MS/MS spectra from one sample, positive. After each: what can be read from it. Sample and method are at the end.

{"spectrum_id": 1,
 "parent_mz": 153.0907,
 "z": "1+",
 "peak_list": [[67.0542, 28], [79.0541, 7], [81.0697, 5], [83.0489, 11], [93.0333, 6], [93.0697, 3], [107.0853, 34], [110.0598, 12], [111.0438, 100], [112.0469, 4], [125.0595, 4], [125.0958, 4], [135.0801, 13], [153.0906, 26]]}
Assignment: The ion is C9H13O2+. Elutes at 2.9 min.
Peak formulas, by exact mass: m/z 153.0906 C9H13O2+ precursor; m/z 135.0801 C9H11O+; m/z 125.0958 C8H13O+; m/z 125.0595 C7H9O2+; m/z 111.0438 C6H7O2+; m/z 107.0853 C8H11+; m/z 93.0333 C6H5O+; m/z 83.0489 C5H7O+; m/z 81.0697 C6H9+; m/z 79.0541 C6H7+; m/z 67.0542 C5H7+

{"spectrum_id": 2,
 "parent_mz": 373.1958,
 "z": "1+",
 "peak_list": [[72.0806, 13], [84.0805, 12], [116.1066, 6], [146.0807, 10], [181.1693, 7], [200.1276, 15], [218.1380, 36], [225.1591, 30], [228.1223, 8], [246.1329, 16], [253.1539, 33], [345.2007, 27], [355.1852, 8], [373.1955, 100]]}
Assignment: Likely formula C17H28N2O7 ([M+H]+, ion C17H29N2O7+). Elutes at 3.1 min.
Peak formulas, by exact mass: m/z 373.1955 C17H29N2O7+ precursor; m/z 355.1852 C17H27N2O6+; m/z 345.2007 C16H29N2O6+; m/z 253.1539 C13H21N2O3+; m/z 246.1329 C11H20NO5+; m/z 228.1223 C11H18NO4+; m/z 225.1591 C12H21N2O2+; m/z 218.1380 C10H20NO4+; m/z 200.1276 C10H18NO3+; m/z 181.1693 C11H21N2+; m/z 146.0807 C6H12NO3+; m/z 116.1066 C6H14NO+; m/z 84.0805 C5H10N+; m/z 72.0806 C4H10N+

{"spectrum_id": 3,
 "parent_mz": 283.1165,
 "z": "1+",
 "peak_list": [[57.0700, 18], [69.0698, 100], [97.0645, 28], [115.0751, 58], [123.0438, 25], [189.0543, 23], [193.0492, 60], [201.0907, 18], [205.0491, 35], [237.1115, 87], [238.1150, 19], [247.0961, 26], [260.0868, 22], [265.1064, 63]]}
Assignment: Likely formula C14H18O6 ([M+H]+, ion C14H19O6+). Elutes at 2.9 min.
Ranked candidates for C14H18O6 [M+H]+: O=C(O)Cc1cc(O)cc(O)c1C(=O)CCCCCO (in silico) (0.13); CC(O)CCCC(=O)c1c(O)cc(O)cc1CC(=O)O (in silico) (0.06); none of these (0.81)
Peak formulas, by exact mass: m/z 265.1064 C14H17O5+; m/z 247.0961 C14H15O4+; m/z 237.1115 C13H17O4+; m/z 205.0491 C11H9O4+; m/z 201.0907 C13H13O2+; m/z 193.0492 C10H9O4+; m/z 189.0543 C11H9O3+; m/z 123.0438 C7H7O2+; m/z 115.0751 C6H11O2+; m/z 97.0645 C6H9O+; m/z 69.0698 C5H9+; m/z 57.0700 C4H9+

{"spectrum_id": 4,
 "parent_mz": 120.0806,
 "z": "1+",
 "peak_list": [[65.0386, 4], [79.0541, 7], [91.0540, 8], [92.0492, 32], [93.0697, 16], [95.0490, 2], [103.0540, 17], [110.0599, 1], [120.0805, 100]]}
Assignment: The ion is C8H10N+. May be an in-source fragment. Elutes at 2.9 min.
Peak formulas, by exact mass: m/z 120.0805 C8H10N+ precursor; m/z 103.0540 C8H7+; m/z 93.0697 C7H9+; m/z 92.0492 C6H6N+; m/z 91.0540 C7H7+; m/z 79.0541 C6H7+; m/z 65.0386 C5H5+

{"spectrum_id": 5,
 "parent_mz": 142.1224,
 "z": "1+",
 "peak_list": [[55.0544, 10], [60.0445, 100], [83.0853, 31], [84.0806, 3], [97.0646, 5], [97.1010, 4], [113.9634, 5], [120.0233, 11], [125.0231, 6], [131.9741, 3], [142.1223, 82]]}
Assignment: Likely formula C8H15NO ([M+H]+, ion C8H16NO+). Elutes at 2.9 min.
Ranked candidates for C8H15NO [M+H]+: N-Cyclohexylacetamide, CC(=O)NC1CCCCC1 (0.47); none of these (0.53)
Peak formulas, by exact mass: m/z 142.1223 C8H16NO+ precursor; m/z 97.0646 C6H9O+; m/z 83.0853 C6H11+; m/z 60.0445 C2H6NO+; m/z 55.0544 C4H7+

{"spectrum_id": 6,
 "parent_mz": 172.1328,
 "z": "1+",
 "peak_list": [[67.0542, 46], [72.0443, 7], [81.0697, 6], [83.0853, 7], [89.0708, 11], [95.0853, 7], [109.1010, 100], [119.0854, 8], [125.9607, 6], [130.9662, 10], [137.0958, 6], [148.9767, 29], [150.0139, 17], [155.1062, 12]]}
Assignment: Likely formula C9H14O2 ([M+NH4]+, ion C9H18NO2+). Elutes at 2.8 min.
Peak formulas, by exact mass: m/z 155.1062 C9H15O2+; m/z 137.0958 C9H13O+; m/z 119.0854 C9H11+; m/z 109.1010 C8H13+; m/z 95.0853 C7H11+; m/z 83.0853 C6H11+; m/z 81.0697 C6H9+; m/z 67.0542 C5H7+

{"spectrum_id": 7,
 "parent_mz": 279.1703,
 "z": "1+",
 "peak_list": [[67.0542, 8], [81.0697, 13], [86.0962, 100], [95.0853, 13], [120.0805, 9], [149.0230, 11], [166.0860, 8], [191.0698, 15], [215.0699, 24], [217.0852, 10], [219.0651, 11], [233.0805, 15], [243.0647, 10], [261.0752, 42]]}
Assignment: Likely formula C15H22N2O3 ([M+H]+, ion C15H23N2O3+). Class: Carboxylic acids and derivatives. Elutes at 2.8 min.
Peak formulas, by exact mass: m/z 191.0698 C11H11O3+; m/z 166.0860 C9H12NO2+; m/z 149.0230 C8H5O3+; m/z 120.0805 C8H10N+; m/z 95.0853 C7H11+; m/z 86.0962 C5H12N+; m/z 81.0697 C6H9+; m/z 67.0542 C5H7+

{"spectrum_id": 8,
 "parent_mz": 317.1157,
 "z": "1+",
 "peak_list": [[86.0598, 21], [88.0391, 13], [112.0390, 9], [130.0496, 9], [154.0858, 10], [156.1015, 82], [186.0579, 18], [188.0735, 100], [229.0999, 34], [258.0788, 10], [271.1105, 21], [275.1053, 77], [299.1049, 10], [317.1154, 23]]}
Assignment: Likely formula C13H20N2O5S ([M+H]+, ion C13H21N2O5S+). Elutes at 2.8 min.
Peak formulas, by exact mass: m/z 317.1154 C13H21N2O5S+ precursor; m/z 299.1049 C13H19N2O4S+; m/z 275.1053 C11H19N2O4S+; m/z 271.1105 C12H19N2O3S+; m/z 258.0788 C11H16NO4S+; m/z 229.0999 C10H17N2O2S+; m/z 188.0735 C8H14NO2S+; m/z 186.0579 C8H12NO2S+; m/z 156.1015 C8H14NO2+; m/z 154.0858 C8H12NO2+; m/z 130.0496 C5H8NO3+; m/z 112.0390 C5H6NO2+; m/z 88.0391 C3H6NO2+; m/z 86.0598 C4H8NO+

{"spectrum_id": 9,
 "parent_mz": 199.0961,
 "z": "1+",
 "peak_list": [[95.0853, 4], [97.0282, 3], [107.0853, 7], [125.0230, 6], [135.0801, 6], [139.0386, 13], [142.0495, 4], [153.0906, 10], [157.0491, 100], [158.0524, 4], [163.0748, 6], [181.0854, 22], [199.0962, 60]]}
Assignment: Likely formula C10H14O4 ([M+H]+, ion C10H15O4+). Elutes at 2.9 min.
Peak formulas, by exact mass: m/z 199.0962 C10H15O4+ precursor; m/z 181.0854 C10H13O3+; m/z 163.0748 C10H11O2+; m/z 157.0491 C7H9O4+; m/z 153.0906 C9H13O2+; m/z 139.0386 C7H7O3+; m/z 135.0801 C9H11O+; m/z 125.0230 C6H5O3+; m/z 107.0853 C8H11+; m/z 95.0853 C7H11+

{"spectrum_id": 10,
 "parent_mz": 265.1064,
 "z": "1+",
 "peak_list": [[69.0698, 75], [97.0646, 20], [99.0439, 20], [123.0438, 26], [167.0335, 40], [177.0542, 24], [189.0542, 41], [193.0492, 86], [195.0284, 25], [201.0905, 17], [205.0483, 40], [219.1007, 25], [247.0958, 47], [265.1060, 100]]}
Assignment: The ion is C14H17O5+. Elutes at 2.8 min.
Peak formulas, by exact mass: m/z 265.1060 C14H17O5+ precursor; m/z 247.0958 C14H15O4+; m/z 219.1007 C13H15O3+; m/z 205.0483 C11H9O4+; m/z 201.0905 C13H13O2+; m/z 195.0284 C9H7O5+; m/z 193.0492 C10H9O4+; m/z 189.0542 C11H9O3+; m/z 177.0542 C10H9O3+; m/z 167.0335 C8H7O4+; m/z 123.0438 C7H7O2+; m/z 99.0439 C5H7O2+; m/z 97.0646 C6H9O+; m/z 69.0698 C5H9+

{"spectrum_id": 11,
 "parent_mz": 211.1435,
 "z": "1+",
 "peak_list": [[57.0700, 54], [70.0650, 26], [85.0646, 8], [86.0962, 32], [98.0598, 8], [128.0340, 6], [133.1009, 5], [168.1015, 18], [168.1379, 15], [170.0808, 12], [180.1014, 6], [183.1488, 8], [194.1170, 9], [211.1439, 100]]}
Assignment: The ion is C11H19N2O2+. Elutes at 2.9 min.
Peak formulas, by exact mass: m/z 211.1439 C11H19N2O2+ precursor; m/z 194.1170 C11H16NO2+; m/z 183.1488 C10H19N2O+; m/z 180.1014 C10H14NO2+; m/z 168.1379 C10H18NO+; m/z 168.1015 C9H14NO2+; m/z 133.1009 C10H13+; m/z 98.0598 C5H8NO+; m/z 86.0962 C5H12N+; m/z 85.0646 C5H9O+; m/z 70.0650 C4H8N+; m/z 57.0700 C4H9+

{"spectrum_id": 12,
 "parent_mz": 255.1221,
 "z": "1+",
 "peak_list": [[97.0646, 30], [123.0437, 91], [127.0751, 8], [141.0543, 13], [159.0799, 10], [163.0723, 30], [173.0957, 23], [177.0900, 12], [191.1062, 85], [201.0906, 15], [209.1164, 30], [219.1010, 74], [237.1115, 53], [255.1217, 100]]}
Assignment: Likely formula C13H18O5 ([M+H]+, ion C13H19O5+). Elutes at 3.0 min.
Peak formulas, by exact mass: m/z 255.1217 C13H19O5+ precursor; m/z 237.1115 C13H17O4+; m/z 219.1010 C13H15O3+; m/z 209.1164 C12H17O3+; m/z 201.0906 C13H13O2+; m/z 191.1062 C12H15O2+; m/z 177.0900 C11H13O2+; m/z 173.0957 C12H13O+; m/z 159.0799 C11H11O+; m/z 141.0543 C7H9O3+; m/z 127.0751 C7H11O2+; m/z 123.0437 C7H7O2+; m/z 97.0646 C6H9O+

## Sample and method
Organism or sample type: Alternaria
Acquired on: Q Exactive
Run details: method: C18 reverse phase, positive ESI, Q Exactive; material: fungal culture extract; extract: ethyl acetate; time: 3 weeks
Title: Chemical and Genetic Fungal Diversity
Tags: LCMS, ALTERNARIA
